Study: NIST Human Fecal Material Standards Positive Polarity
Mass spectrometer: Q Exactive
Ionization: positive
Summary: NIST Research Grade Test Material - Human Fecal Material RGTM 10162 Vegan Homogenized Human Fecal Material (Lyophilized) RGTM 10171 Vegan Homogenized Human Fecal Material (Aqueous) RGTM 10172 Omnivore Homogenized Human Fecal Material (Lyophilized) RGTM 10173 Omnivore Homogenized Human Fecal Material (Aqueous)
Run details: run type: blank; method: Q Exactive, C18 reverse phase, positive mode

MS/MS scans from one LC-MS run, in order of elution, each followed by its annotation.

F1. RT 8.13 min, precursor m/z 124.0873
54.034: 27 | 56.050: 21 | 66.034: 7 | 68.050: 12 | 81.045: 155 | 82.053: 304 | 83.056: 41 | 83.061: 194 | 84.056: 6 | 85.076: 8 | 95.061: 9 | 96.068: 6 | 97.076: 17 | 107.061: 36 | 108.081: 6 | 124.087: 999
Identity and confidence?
The ion is C6H10N3+.
Assigned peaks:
124.087 C6H10N3+ (precursor)
107.061 C6H7N2+ loss of NH3
97.076 C5H9N2+ loss of HCN
83.061 C4H7N2+ loss of C2H3N
81.045 C4H5N2+ loss of C2H5N
56.050 C3H6N+ loss of C3H4N2
54.034 C3H4N+ loss of C3H6N2

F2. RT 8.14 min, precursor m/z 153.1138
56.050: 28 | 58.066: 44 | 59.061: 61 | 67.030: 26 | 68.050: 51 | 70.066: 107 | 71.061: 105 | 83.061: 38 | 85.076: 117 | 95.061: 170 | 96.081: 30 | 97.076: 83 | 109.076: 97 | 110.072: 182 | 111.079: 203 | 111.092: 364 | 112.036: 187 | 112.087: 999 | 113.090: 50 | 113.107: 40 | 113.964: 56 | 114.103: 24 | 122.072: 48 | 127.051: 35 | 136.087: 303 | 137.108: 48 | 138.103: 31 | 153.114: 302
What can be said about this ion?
The ion is C7H13N4+.
Assigned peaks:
153.114 C7H13N4+ (precursor)
136.087 C7H10N3+ loss of NH3
122.072 C6H8N3+ loss of CH5N
112.087 C5H10N3+ loss of C2H3N
111.092 C6H11N2+ loss of CH2N2
110.072 C5H8N3+ loss of C2H5N
109.076 C6H9N2+ loss of CH4N2
97.076 C5H9N2+ loss of C2H4N2
95.061 C5H7N2+ loss of C2H6N2
85.076 C4H9N2+ loss of C3H4N2
71.061 C3H7N2+ loss of C4H6N2
70.066 C4H8N+ loss of C3H5N3
68.050 C4H6N+ loss of C3H7N3
59.061 C2H7N2+ loss of C5H6N2
58.066 C3H8N+ loss of C4H5N3

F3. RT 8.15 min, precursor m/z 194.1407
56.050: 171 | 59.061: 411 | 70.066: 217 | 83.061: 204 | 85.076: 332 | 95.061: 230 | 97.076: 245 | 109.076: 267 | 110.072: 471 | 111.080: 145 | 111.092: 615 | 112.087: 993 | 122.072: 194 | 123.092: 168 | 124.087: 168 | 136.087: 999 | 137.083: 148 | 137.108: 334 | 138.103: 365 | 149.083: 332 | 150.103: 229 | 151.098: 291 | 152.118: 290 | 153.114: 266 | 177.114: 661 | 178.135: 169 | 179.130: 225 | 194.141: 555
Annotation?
The ion is C9H16N5+.
Assigned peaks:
194.141 C9H16N5+ (precursor)
153.114 C7H13N4+ loss of C2H3N
152.118 C8H14N3+ loss of CH2N2
151.098 C7H11N4+ loss of C2H5N
150.103 C8H12N3+ loss of CH4N2
149.083 C7H9N4+ loss of C2H7N
138.103 C7H12N3+ loss of C2H4N2
137.108 C8H13N2+ loss of CH3N3
137.083 C6H9N4+ loss of C3H7N
136.087 C7H10N3+ loss of C2H6N2
124.087 C6H10N3+ loss of C3H6N2
123.092 C7H11N2+ loss of C2H5N3
122.072 C6H8N3+ loss of C3H8N2
112.087 C5H10N3+ loss of C4H6N2
111.092 C6H11N2+ loss of C3H5N3
110.072 C5H8N3+ loss of C4H8N2
109.076 C6H9N2+ loss of C3H7N3
97.076 C5H9N2+ loss of C4H7N3
95.061 C5H7N2+ loss of C4H9N3
85.076 C4H9N2+ loss of C5H7N3
83.061 C4H7N2+ loss of C5H9N3
70.066 C4H8N+ loss of C5H8N4
59.061 C2H7N2+ loss of C7H9N3
56.050 C3H6N+ loss of C6H10N4

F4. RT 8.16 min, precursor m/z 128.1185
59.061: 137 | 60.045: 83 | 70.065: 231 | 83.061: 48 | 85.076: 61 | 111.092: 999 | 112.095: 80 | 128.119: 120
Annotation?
The ion is C6H14N3+.
Assigned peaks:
128.119 C6H14N3+ (precursor)
111.092 C6H11N2+ loss of NH3
85.076 C4H9N2+ loss of C2H5N
83.061 C4H7N2+ loss of C2H7N
70.065 C4H8N+ loss of C2H6N2
59.061 C2H7N2+ loss of C4H7N
Possible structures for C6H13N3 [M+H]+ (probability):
2-(2-methyl-4,5-dihydroimidazol-1-yl)ethanamine, CC1=NCCN1CCN (0.10)
not listed (0.90)

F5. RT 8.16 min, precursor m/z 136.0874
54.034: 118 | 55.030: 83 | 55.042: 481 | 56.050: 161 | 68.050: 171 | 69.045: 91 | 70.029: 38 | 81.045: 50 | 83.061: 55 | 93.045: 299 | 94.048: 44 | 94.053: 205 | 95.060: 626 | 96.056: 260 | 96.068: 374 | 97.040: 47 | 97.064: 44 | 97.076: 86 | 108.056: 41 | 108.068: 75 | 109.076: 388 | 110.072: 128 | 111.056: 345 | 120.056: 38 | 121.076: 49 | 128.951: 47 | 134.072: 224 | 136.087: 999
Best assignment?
The ion is C7H10N3+.
Assigned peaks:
136.087 C7H10N3+ (precursor)
120.056 C6H6N3+ loss of CH4
110.072 C5H8N3+ loss of C2H2
109.076 C6H9N2+ loss of HCN
108.068 C6H8N2+•
108.056 C5H6N3+ loss of C2H4
97.076 C5H9N2+ loss of C2HN
96.056 C4H6N3+ loss of C3H4
95.060 C5H7N2+ loss of C2H3N
94.053 C5H6N2+•
93.045 C5H5N2+ loss of C2H5N
83.061 C4H7N2+ loss of C3H3N
81.045 C4H5N2+ loss of C3H5N
69.045 C3H5N2+ loss of C4H5N
68.050 C4H6N+ loss of C3H4N2
56.050 C3H6N+ loss of C4H4N2
55.030 C2H3N2+ loss of C5H7N
54.034 C3H4N+ loss of C4H6N2

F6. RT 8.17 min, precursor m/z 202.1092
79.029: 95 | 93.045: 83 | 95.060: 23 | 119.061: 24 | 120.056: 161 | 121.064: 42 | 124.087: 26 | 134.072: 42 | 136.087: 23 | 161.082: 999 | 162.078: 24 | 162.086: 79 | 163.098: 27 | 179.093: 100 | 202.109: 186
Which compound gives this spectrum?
The ion is C10H12N5+.
Assigned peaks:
202.109 C10H12N5+ (precursor)
161.082 C8H9N4+ loss of C2H3N
134.072 C7H8N3+ loss of C3H4N2
120.056 C6H6N3+ loss of C4H6N2
93.045 C5H5N2+ loss of C5H7N3
79.029 C4H3N2+ loss of C6H9N3

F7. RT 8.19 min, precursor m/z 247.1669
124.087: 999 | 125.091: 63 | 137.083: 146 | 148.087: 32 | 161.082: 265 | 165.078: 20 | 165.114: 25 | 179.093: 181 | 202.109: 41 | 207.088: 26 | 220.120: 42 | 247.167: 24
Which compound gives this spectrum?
The ion is C12H19N6+.
Assigned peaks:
247.167 C12H19N6+ (precursor)
202.109 C10H12N5+ loss of C2H7N
161.082 C8H9N4+ loss of C4H10N2
137.083 C6H9N4+ loss of C6H10N2
124.087 C6H10N3+ loss of C6H9N3

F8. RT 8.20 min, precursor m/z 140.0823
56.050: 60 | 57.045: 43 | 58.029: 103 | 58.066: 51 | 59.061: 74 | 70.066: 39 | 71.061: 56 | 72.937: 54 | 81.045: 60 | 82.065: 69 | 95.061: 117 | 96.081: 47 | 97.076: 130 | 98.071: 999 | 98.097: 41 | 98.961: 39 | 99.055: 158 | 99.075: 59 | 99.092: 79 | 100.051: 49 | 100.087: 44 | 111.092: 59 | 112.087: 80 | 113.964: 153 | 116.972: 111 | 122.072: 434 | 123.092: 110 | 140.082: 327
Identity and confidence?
Likely formula C6H9N3O ([M+H]+, ion C6H10N3O+).
Assigned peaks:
140.082 C6H10N3O+ (precursor)
122.072 C6H8N3+ loss of H2O
112.087 C5H10N3+ loss of CO
100.051 C3H6N3O+ loss of C3H4
99.055 C4H7N2O+ loss of C2H3N
98.071 C4H8N3+ loss of C2H2O
97.076 C5H9N2+ loss of HNCO
95.061 C5H7N2+ loss of CH3NO
82.065 C5H8N+ loss of CH2N2O
81.045 C4H5N2+ loss of C2H5NO
71.061 C3H7N2+ loss of C3H3NO
59.061 C2H7N2+ loss of C4H3NO
58.066 C3H8N+ loss of C3H2N2O
58.029 C2H4NO+ loss of C4H6N2
57.045 C2H5N2+ loss of C4H5NO
56.050 C3H6N+ loss of C3H4N2O

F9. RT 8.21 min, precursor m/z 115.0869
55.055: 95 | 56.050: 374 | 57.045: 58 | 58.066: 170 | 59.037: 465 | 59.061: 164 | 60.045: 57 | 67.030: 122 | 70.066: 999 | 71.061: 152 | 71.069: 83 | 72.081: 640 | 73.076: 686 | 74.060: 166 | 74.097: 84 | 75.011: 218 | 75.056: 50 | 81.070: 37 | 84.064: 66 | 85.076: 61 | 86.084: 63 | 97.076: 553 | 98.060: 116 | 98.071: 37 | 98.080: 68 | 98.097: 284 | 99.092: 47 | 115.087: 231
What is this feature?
Likely formula C5H10N2O ([M+H]+, ion C5H11N2O+).
Assigned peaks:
115.087 C5H11N2O+ (precursor)
98.060 C5H8NO+ loss of NH3
97.076 C5H9N2+ loss of H2O
85.076 C4H9N2+ loss of CH2O
75.056 C2H7N2O+ loss of C3H4
74.060 C3H8NO+ loss of C2H3N
73.076 C3H9N2+ loss of C2H2O
72.081 C4H10N+ loss of HNCO
71.061 C3H7N2+ loss of C2H4O
70.066 C4H8N+ loss of CH3NO
67.030 C3H3N2+ loss of C2H8O
60.045 C2H6NO+ loss of C3H5N
59.061 C2H7N2+ loss of C3H4O
58.066 C3H8N+ loss of C2H3NO
57.045 C2H5N2+ loss of C3H6O
56.050 C3H6N+ loss of C2H5NO
55.055 C4H7+ loss of CH4N2O

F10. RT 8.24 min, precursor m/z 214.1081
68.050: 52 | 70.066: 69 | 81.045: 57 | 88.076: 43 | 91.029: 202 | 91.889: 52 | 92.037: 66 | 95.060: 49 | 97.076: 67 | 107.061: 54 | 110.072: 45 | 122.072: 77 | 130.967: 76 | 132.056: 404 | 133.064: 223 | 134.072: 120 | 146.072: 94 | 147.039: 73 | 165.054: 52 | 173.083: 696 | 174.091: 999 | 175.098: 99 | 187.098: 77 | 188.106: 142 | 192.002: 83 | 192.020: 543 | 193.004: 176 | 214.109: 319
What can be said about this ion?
The ion is C11H12N5+.
Assigned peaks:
214.109 C11H12N5+ (precursor)
188.106 C10H12N4+•
187.098 C10H11N4+ loss of HCN
175.098 C9H11N4+ loss of C2HN
174.091 C9H10N4+•
173.083 C9H9N4+ loss of C2H3N
146.072 C8H8N3+ loss of C3H4N2
134.072 C7H8N3+ loss of C4H4N2
133.064 C7H7N3+•
132.056 C7H6N3+ loss of C4H6N2
122.072 C6H8N3+ loss of C5H4N2
110.072 C5H8N3+ loss of C6H4N2
107.061 C6H7N2+ loss of C5H5N3
97.076 C5H9N2+ loss of C6H3N3
95.060 C5H7N2+ loss of C6H5N3
91.029 C5H3N2+ loss of C6H9N3
81.045 C4H5N2+ loss of C7H7N3
70.066 C4H8N+ loss of C7H4N4
68.050 C4H6N+ loss of C7H6N4

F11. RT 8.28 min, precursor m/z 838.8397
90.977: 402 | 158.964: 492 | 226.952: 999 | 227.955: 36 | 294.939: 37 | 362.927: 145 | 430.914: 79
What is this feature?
Unassigned.

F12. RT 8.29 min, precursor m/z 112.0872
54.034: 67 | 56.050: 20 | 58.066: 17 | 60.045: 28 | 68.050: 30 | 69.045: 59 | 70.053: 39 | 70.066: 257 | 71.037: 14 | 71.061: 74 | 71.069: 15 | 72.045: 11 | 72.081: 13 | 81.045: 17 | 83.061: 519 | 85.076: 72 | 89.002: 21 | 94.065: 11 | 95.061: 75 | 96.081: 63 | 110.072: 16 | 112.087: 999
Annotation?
The ion is C5H10N3+.
Assigned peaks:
112.087 C5H10N3+ (precursor)
95.061 C5H7N2+ loss of NH3
85.076 C4H9N2+ loss of HCN
83.061 C4H7N2+ loss of CH3N
71.061 C3H7N2+ loss of C2H3N
70.066 C4H8N+ loss of CH2N2
69.045 C3H5N2+ loss of C2H5N
68.050 C4H6N+ loss of CH4N2
54.034 C3H4N+ loss of C2H6N2

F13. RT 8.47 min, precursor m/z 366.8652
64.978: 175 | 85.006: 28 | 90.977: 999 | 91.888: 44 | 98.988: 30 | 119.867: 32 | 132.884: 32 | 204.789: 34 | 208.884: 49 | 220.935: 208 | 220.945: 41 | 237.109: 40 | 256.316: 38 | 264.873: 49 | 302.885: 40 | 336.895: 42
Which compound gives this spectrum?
Not annotated.

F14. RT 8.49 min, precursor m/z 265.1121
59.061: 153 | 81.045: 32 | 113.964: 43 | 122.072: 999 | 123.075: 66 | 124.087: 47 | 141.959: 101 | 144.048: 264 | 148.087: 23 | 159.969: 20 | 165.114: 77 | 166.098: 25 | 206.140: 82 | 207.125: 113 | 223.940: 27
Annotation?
The ion is C12H17N4OS+. Class: Diazines.
Assigned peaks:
207.125 C10H15N4O+ loss of C2H2S
165.114 C8H13N4+ loss of C4H4OS
144.048 C6H10NOS+ loss of C6H7N3
124.087 C6H10N3+ loss of C6H7NOS
122.072 C6H8N3+ loss of C6H9NOS
59.061 C2H7N2+
